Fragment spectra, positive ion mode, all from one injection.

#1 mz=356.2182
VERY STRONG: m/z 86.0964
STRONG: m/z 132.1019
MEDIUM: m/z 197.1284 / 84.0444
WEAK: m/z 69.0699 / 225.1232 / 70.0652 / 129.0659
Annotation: Peaks explained: 197.1284 C10H17N2O2+, 132.1019 C6H14NO2+, 86.0964 C5H12N+, 84.0444 C4H6NO+. The ion is C17H30N3O5+. Confidence 1.00. Eluted at 4.6 min.

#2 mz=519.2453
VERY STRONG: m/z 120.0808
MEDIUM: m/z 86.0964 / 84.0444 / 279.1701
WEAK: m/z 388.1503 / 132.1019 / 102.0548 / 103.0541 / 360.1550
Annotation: Assigned ions: 279.1701 C15H23N2O3+, 120.0808 C8H10N+, 86.0964 C5H12N+, 84.0444 C4H6NO+. C25H35N4O8+; most likely C25H34N4O8 as [M+H]+. No structure assigned. Confidence 0.97. Eluted at 4.6 min.
Chance of each structure for C25H34N4O8 [M+H]+: CC(C)CC(NC(=O)C(Cc1ccccc1)NC(=O)C(CCC(=O)O)NC(=O)C1CCC(=O)N1)C(=O)O (in silico), p=17%; other, p=83%

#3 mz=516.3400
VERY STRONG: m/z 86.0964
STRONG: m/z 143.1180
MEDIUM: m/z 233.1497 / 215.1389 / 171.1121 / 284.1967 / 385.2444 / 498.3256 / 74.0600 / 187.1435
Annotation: Main product ions: 233.1497 C10H21N2O4+, 215.1389 C10H19N2O3+, 143.1180 C7H15N2O+, 86.0964 C5H12N+. C24H46N5O7+; most likely C24H45N5O7 as [M+H]+. No structure assigned. Confidence 0.98. Eluted at 4.6 min.

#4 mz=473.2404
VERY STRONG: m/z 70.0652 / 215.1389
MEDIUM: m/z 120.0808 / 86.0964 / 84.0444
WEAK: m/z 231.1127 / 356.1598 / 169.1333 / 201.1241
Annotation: Peaks explained: 231.1127 C13H15N2O2+, 215.1389 C10H19N2O3+, 120.0808 C8H10N+, 86.0964 C5H12N+, 84.0444 C4H6NO+, 70.0652 C4H8N+. C24H33N4O6+; most likely C24H32N4O6 as [M+H]+. No structure assigned. Confidence 0.95. Eluted at 4.6 min.
Chance of each structure for C24H32N4O6 [M+H]+: CC(C)C(NC(=O)C1CCCN1C(=O)C(Cc1ccccc1)NC(=O)C1CCC(=O)N1)C(=O)O (in silico), p=20%; other, p=80%

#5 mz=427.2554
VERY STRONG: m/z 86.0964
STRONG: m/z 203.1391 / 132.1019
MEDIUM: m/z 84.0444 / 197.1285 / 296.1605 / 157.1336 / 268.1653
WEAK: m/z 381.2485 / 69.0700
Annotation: Peaks explained: 203.1391 C9H19N2O3+, 132.1019 C6H14NO2+, 86.0964 C5H12N+. C20H35N4O6+; most likely C20H34N4O6 as [M+H]+. No structure assigned. Confidence 0.93. Eluted at 4.7 min.

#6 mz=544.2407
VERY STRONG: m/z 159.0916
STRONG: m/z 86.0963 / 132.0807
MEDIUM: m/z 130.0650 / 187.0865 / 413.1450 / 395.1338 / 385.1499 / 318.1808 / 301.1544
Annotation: Peaks explained: 413.1450 C20H21N4O6+, 187.0865 C11H11N2O+, 159.0916 C10H11N2+, 132.0807 C9H10N+, 130.0650 C9H8N+, 86.0963 C5H12N+. C26H34N5O8+; most likely C26H33N5O8 as [M+H]+. No structure assigned. Confidence 0.99. Eluted at 4.7 min.

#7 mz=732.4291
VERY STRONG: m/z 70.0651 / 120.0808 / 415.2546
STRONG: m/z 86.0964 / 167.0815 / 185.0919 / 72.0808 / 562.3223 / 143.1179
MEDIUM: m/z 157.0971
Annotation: Assigned ions: 415.2546 C19H35N4O6+, 185.0919 C8H13N2O3+, 167.0815 C8H11N2O2+, 120.0808 C8H10N+, 86.0964 C5H12N+, 70.0651 C4H8N+. C36H58N7O9+; most likely C36H57N7O9 as [M+H]+. No structure assigned. Confidence 0.96. Eluted at 4.7 min.

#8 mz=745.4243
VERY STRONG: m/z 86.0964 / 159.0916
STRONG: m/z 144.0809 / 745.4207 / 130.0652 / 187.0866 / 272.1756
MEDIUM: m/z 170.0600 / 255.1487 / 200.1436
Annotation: Fragments: 272.1756 C16H22N3O+, 187.0866 C11H11N2O+, 159.0916 C10H11N2+, 144.0809 C10H10N+, 130.0652 C9H8N+, 86.0964 C5H12N+. C36H57N8O9+; most likely C36H56N8O9 as [M+H]+. No structure assigned. Confidence 0.94. Eluted at 4.7 min.

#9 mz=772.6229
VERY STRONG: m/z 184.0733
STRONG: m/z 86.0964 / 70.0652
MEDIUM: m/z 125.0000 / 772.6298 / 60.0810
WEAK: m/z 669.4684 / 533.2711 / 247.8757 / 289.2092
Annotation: Fragments: 184.0733 C5H15NO4P+, 125.0000 C2H6O4P+, 86.0964 C5H12N+, 70.0652 C4H8N+. Lipid: PC O-36:2 (C44H86NO7P, [M+H]+). Eluted at 4.7 min.

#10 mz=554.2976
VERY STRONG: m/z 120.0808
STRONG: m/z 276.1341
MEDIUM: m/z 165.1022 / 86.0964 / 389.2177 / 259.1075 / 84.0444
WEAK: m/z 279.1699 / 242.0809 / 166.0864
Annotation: Main product ions: 276.1341 C14H18N3O3+, 165.1022 C9H13N2O+, 120.0808 C8H10N+. C29H40N5O6+; most likely C29H39N5O6 as [M+H]+. No structure assigned. Confidence 1.00. Eluted at 4.8 min.
Chance of each structure for C29H39N5O6 [M+H]+: CC(C)CC(NC(=O)C(CCC(N)=O)NC(=O)C(N)Cc1ccccc1)C(=O)NC(Cc1ccccc1)C(=O)O (in silico), p=11%; CCC(C)C(NC(=O)C(CCC(N)=O)NC(=O)C(N)Cc1ccccc1)C(=O)NC(Cc1ccccc1)C(=O)O (in silico), p=6%; other, p=83%

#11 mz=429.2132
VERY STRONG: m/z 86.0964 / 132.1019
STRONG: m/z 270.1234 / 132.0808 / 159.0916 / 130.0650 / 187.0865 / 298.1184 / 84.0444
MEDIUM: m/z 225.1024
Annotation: Peaks explained: 270.1234 C15H16N3O2+, 132.1019 C6H14NO2+, 132.0808 C9H10N+, 86.0964 C5H12N+. The ion is C22H29N4O5+. Likely class: Carboxylic acids and derivatives. Confidence 0.99. Eluted at 4.8 min.

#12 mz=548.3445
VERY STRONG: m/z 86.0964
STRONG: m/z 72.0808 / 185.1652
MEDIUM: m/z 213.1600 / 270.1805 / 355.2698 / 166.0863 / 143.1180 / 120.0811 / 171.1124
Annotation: Fragment formulas: 355.2698 C18H35N4O3+, 270.1805 C13H24N3O3+, 213.1600 C11H21N2O2+, 185.1652 C10H21N2O+, 86.0964 C5H12N+, 72.0808 C4H10N+. C28H46N5O6+; most likely C28H45N5O6 as [M+H]+. No structure assigned. Confidence 1.00. Eluted at 4.8 min.

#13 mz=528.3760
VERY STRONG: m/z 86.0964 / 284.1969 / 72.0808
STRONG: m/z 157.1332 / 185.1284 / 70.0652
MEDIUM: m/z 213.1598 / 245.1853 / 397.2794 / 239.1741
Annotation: Main product ions: 284.1969 C14H26N3O3+, 157.1332 C8H17N2O+, 86.0964 C5H12N+, 72.0808 C4H10N+. C26H50N5O6+; most likely C26H49N5O6 as [M+H]+. No structure assigned. Confidence 0.99. Eluted at 4.8 min.

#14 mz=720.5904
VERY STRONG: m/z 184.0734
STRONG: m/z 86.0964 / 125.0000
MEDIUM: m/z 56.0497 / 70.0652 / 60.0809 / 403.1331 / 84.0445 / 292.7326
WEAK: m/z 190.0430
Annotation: Fragment formulas: 184.0734 C5H15NO4P+, 125.0000 C2H6O4P+, 86.0964 C5H12N+, 70.0652 C4H8N+, 60.0809 C3H10N+, 56.0497 C3H6N+. Lipid: PC O-32:0 (C40H82NO7P, [M+H]+). Eluted at 4.8 min.

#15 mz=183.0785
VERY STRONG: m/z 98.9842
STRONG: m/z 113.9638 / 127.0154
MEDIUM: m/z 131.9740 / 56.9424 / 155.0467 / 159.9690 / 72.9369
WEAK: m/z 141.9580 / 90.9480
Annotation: Fragments: 155.0467 C4H12O4P+, 127.0154 C2H8O4P+, 98.9842 H4O4P+. Best structure, with high confidence: Triethyl phosphate, CCOP(=O)(OCC)OCC (C6H15O4P, [M+H]+). Confidence 0.97. Eluted at 4.8 min.
Chance of each structure for C6H15O4P [M+H]+: Triethyl phosphate, CCOP(=O)(OCC)OCC, p=97%; other, p=3%

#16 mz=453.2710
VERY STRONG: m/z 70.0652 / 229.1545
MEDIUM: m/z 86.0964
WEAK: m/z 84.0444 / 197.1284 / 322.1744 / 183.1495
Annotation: Fragment formulas: 229.1545 C11H21N2O3+, 86.0964 C5H12N+, 84.0444 C4H6NO+, 70.0652 C4H8N+. The ion is C22H37N4O6+. Confidence 1.00. Eluted at 4.8 min.

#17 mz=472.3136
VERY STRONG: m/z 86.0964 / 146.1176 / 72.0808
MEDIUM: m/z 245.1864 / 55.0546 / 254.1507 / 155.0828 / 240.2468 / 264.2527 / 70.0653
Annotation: The ion is C22H42N5O6+. This ion alone may not settle the call. Confidence 0.91. Eluted at 4.8 min.

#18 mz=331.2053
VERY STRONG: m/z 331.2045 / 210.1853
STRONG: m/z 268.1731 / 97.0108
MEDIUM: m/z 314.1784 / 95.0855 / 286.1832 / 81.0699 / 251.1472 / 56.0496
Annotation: C16H31N2O3S+; most likely C16H30N2O3S as [M+H]+. No structure assigned. Confidence 0.83. Eluted at 4.9 min.

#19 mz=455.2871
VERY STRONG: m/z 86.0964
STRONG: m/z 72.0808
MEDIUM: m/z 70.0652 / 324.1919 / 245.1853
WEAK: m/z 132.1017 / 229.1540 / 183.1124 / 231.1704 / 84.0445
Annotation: Main product ions: 324.1919 C16H26N3O4+, 86.0964 C5H12N+, 72.0808 C4H10N+, 70.0652 C4H8N+. The ion is C22H39N4O6+. Confidence 0.99. Eluted at 4.9 min.

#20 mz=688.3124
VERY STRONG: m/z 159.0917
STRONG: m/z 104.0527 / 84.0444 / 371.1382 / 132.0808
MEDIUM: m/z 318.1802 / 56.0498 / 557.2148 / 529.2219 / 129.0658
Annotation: Assigned ions: 159.0917 C10H11N2+, 132.0808 C9H10N+, 104.0527 C4H10NS+, 84.0444 C4H6NO+. C32H46N7O8S+; most likely C32H45N7O8S as [M+H]+. No structure assigned. Confidence 0.98. Eluted at 4.9 min.
Chance of each structure for C32H45N7O8S [M+H]+: CSCCC(NC(=O)C(CCC(N)=O)NC(=O)C1CCC(=O)N1)C(=O)NC(Cc1c[nH]c2ccccc12)C(=O)NC(CC(C)C)C(=O)O (in silico), p=14%; CCC(C)C(NC(=O)C(Cc1c[nH]c2ccccc12)NC(=O)C(CCSC)NC(=O)C(CCC(N)=O)NC(=O)C1CCC(=O)N1)C(=O)O (in silico), p=6%; other, p=80%

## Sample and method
Species: Homo sapiens
MS platform: Q Exactive
Run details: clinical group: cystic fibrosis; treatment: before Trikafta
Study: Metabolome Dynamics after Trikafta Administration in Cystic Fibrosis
Tags: Cystic fibrosis, TRIKAFTA
MassIVE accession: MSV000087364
